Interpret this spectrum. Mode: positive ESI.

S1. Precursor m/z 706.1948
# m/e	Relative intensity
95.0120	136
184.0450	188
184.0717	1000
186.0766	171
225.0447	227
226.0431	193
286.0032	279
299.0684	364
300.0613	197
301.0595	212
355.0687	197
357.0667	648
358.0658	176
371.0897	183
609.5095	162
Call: Precursor ion composition C30H35F3NO15+; no structure assigned. Elutes at 10.3 min.
Peak formulas, by exact mass: 184.0450 C4H10NO7+

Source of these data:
Instrument: maXis
Run type: blank
Study: S aureus infection biomarkers
Tags: GNPS, Metabolomics, plasma, human
